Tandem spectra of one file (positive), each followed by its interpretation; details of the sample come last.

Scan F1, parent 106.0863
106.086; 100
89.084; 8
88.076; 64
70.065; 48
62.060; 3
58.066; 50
Tentative: Diethanolamine (C4H11NO2, [M+H]+), OCCNCCO, or a close isomer. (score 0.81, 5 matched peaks). It comes off at 0.2 min.
Peak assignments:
- 62.060: C2H8NO+
- 70.065: C4H8N+
- 88.076: C4H10NO+
- 106.086: C4H12NO2+ precursor

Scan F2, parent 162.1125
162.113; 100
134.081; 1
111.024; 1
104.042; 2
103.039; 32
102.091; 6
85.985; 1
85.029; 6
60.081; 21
The ion is C7H16NO3+. (p = 1.00). It comes off at 0.3 min.
Peak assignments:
- 60.081: C3H10N+
- 85.029: C4H5O2+
- 102.091: C5H12NO+
- 103.039: C4H7O3+
- 162.113: C7H16NO3+ precursor

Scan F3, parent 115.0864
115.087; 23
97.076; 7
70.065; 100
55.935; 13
The ion is C5H11N2O+. (p = 1.00). It comes off at 0.3 min.
Peak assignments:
- 70.065: C4H8N+
- 97.076: C5H9N2+
- 115.087: C5H11N2O+ precursor
Ranked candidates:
- 3-aminopiperidin-2-one, NC1CCCNC1=O as [M+H]+: 0.34
- Ornithine, NCCCC(N)C(=O)O as [M+H-H2O]+: 0.28
- prolinamide, NC(=O)C1CCCN1 as [M+H]+: 0.07
- something else: 0.31

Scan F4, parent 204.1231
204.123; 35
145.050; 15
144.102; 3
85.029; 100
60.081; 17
The ion is C9H18NO4+. (p = 1.00). It comes off at 0.3 min.
Peak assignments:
- 60.081: C3H10N+
- 85.029: C4H5O2+
- 145.050: C6H9O4+
- 204.123: C9H18NO4+ precursor

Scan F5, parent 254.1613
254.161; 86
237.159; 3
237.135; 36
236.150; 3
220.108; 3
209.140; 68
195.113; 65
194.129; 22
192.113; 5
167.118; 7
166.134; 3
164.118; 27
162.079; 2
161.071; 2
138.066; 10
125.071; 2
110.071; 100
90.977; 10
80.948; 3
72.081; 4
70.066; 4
The ion is C11H20N5O2+. Likely class: Carboxylic acids and derivatives. (p = 0.96). It comes off at 0.3 min.
Peak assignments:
- 110.071: C5H8N3+
- 138.066: C6H8N3O+
- 164.118: C9H14N3+
- 167.118: C9H15N2O+
- 192.113: C10H14N3O+
- 194.129: C10H16N3O+
- 195.113: C10H15N2O2+
- 209.140: C10H17N4O+
- 237.135: C11H17N4O2+
- 254.161: C11H20N5O2+ precursor
Ranked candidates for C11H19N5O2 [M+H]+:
- Verpacamide A, NC(N)=NCCCC1NC(=O)C2CCCN2C1=O: 0.23
- something else: 0.77

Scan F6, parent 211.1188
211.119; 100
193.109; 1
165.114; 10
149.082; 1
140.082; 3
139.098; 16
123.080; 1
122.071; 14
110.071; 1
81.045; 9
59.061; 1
Ion C9H15N4O2+, likely [M+H]+ of C9H14N4O2; structure open. (p = 0.95). It comes off at 0.3 min.
Peak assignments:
- 59.061: C2H7N2+
- 81.045: C4H5N2+
- 122.071: C6H8N3+
- 139.098: C6H11N4+
- 140.082: C6H10N3O+
- 149.082: C7H9N4+
- 165.114: C8H13N4+
- 193.109: C9H13N4O+
- 211.119: C9H15N4O2+ precursor
Ranked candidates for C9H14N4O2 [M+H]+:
- Cc1ncc(CNC(=O)C(C)O)c(N)n1 (in silico): 0.19
- something else: 0.81

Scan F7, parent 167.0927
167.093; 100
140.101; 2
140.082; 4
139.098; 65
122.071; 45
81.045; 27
The ion is C7H11N4O+. (p = 1.00). It comes off at 0.3 min.
Peak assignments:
- 81.045: C4H5N2+
- 122.071: C6H8N3+
- 139.098: C6H11N4+
- 140.082: C6H10N3O+
- 167.093: C7H11N4O+ precursor

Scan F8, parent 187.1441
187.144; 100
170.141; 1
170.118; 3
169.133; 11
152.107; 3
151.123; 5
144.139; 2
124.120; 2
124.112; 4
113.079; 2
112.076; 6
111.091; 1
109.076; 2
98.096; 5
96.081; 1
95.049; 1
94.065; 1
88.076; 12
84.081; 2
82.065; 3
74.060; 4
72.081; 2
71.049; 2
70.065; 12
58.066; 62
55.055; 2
The ion is C9H19N2O2+. (p = 0.99). It comes off at 0.3 min.
Peak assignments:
- 58.066: C3H8N+
- 70.065: C4H8N+
- 74.060: C3H8NO+
- 82.065: C5H8N+
- 88.076: C4H10NO+
- 98.096: C6H12N+
- 112.076: C6H10NO+
- 124.112: C8H14N+
- 151.123: C9H15N2+
- 152.107: C9H14NO+
- 169.133: C9H17N2O+
- 170.118: C9H16NO2+
- 187.144: C9H19N2O2+ precursor

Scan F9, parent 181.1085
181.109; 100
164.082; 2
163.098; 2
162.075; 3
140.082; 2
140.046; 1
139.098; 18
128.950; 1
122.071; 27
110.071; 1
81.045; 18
The ion is C8H13N4O+. (p = 1.00). It comes off at 0.3 min.
Peak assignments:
- 81.045: C4H5N2+
- 110.071: C5H8N3+
- 122.071: C6H8N3+
- 139.098: C6H11N4+
- 140.082: C6H10N3O+
- 163.098: C8H11N4+
- 164.082: C8H10N3O+
- 181.109: C8H13N4O+ precursor

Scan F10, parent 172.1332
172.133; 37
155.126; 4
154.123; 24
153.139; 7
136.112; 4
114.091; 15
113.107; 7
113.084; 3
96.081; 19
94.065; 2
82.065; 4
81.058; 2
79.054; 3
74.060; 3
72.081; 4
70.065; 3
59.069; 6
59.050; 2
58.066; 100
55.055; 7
Ion C9H18NO2+, likely [M+H]+ of C9H17NO2; structure open. (p = 0.84). It comes off at 0.3 min.
Peak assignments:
- 55.055: C4H7+
- 58.066: C3H8N+
- 72.081: C4H10N+
- 82.065: C5H8N+
- 96.081: C6H10N+
- 114.091: C6H12NO+
- 154.123: C9H16NO+
- 172.133: C9H18NO2+ precursor

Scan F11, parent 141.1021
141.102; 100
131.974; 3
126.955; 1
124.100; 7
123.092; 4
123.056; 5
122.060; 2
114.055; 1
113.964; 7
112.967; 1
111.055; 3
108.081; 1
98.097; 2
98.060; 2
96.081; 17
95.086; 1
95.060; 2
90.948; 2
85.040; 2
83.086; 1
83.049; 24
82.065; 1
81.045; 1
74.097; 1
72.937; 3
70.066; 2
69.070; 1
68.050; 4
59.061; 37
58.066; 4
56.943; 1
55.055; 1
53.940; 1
The ion is C7H13N2O+. (p = 0.98). It comes off at 0.3 min.
Peak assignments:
- 58.066: C3H8N+
- 59.061: C2H7N2+
- 68.050: C4H6N+
- 70.066: C4H8N+
- 83.049: C5H7O+
- 85.040: C3H5N2O+
- 95.060: C5H7N2+
- 96.081: C6H10N+
- 98.060: C5H8NO+
- 98.097: C6H12N+
- 111.055: C5H7N2O+
- 123.092: C7H11N2+
- 141.102: C7H13N2O+ precursor

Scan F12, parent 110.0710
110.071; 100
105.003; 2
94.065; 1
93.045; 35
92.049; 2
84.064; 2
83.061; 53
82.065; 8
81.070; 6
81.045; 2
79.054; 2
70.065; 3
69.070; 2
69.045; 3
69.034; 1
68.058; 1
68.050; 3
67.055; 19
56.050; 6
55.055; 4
The ion is C5H8N3+. (p = 1.00). It comes off at 0.3 min.
Peak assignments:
- 55.055: C4H7+
- 56.050: C3H6N+
- 68.050: C4H6N+
- 69.045: C3H5N2+
- 70.065: C4H8N+
- 81.045: C4H5N2+
- 83.061: C4H7N2+
- 93.045: C5H5N2+
- 110.071: C5H8N3+ precursor

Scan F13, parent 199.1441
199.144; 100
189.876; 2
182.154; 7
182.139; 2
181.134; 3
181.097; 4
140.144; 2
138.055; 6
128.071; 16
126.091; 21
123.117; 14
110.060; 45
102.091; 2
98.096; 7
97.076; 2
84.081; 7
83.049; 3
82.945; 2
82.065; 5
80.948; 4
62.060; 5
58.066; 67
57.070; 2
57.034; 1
The ion is C10H19N2O2+. (p = 0.99). It comes off at 0.3 min.
Peak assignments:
- 58.066: C3H8N+
- 62.060: C2H8NO+
- 82.065: C5H8N+
- 83.049: C5H7O+
- 84.081: C5H10N+
- 98.096: C6H12N+
- 110.060: C6H8NO+
- 123.117: C9H15+
- 126.091: C7H12NO+
- 128.071: C6H10NO2+
- 181.134: C10H17N2O+
- 199.144: C10H19N2O2+ precursor

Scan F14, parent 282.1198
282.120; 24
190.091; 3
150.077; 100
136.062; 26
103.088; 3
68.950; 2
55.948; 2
The ion is C11H16N5O4+. (p = 0.98). It comes off at 0.4 min.
Peak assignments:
- 136.062: C5H6N5+
- 150.077: C6H8N5+
- 282.120: C11H16N5O4+ precursor

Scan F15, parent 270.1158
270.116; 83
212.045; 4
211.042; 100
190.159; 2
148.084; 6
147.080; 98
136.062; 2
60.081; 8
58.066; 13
The ion is C13H20NO3S+. (p = 0.96). It comes off at 0.5 min.
Peak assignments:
- 58.066: C3H8N+
- 60.081: C3H10N+
- 147.080: C10H11O+
- 211.042: C10H11O3S+
- 270.116: C13H20NO3S+ precursor

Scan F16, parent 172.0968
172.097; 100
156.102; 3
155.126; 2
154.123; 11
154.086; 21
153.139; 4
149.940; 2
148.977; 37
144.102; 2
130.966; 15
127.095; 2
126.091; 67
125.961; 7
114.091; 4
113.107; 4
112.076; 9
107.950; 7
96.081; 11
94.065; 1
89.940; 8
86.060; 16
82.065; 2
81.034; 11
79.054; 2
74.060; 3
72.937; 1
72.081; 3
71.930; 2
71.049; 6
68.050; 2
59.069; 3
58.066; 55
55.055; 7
The ion is C8H14NO3+. (p = 0.97). It comes off at 0.5 min.
Peak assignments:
- 55.055: C4H7+
- 58.066: C3H8N+
- 71.049: C4H7O+
- 81.034: C5H5O+
- 86.060: C4H8NO+
- 96.081: C6H10N+
- 112.076: C6H10NO+
- 114.091: C6H12NO+
- 126.091: C7H12NO+
- 154.086: C8H12NO2+
- 172.097: C8H14NO3+ precursor

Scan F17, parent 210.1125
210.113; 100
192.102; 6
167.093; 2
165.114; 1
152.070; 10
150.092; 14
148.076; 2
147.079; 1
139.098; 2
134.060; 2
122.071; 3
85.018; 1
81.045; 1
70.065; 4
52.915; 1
Ion C11H16NO3+, likely [M+H]+ of C11H15NO3; structure open. (p = 0.94). It comes off at 0.5 min.
Peak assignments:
- 70.065: C4H8N+
- 134.060: C8H8NO+
- 147.079: C10H11O+
- 148.076: C9H10NO+
- 150.092: C9H12NO+
- 152.070: C8H10NO2+
- 167.093: C9H13NO2+•
- 192.102: C11H14NO2+
- 210.113: C11H16NO3+ precursor
Ranked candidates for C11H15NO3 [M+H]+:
- Cc1ncc(CO)c2c1OC(C)(C)OC2: 0.29
- CC12OC3NC4OC(C)(O1)C1C4CC3C12: 0.03
- something else: 0.68

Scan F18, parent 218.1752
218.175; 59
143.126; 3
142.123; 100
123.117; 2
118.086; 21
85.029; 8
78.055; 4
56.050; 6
The ion is C11H24NO3+. (p = 1.00). It comes off at 0.5 min.
Peak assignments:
- 56.050: C3H6N+
- 78.055: C2H8NO2+
- 85.029: C4H5O2+
- 118.086: C5H12NO2+
- 142.123: C8H16NO+
- 218.175: C11H24NO3+ precursor

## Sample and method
Sample origin: Pseudomonas psychrophila
Acquired on: Q Exactive
Preparation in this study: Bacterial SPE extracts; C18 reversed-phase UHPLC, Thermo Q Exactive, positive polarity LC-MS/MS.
Method: C18 RP, positive, Q Exactive
Dose: 3 mM
Treatment: 3 mM iron added
Study: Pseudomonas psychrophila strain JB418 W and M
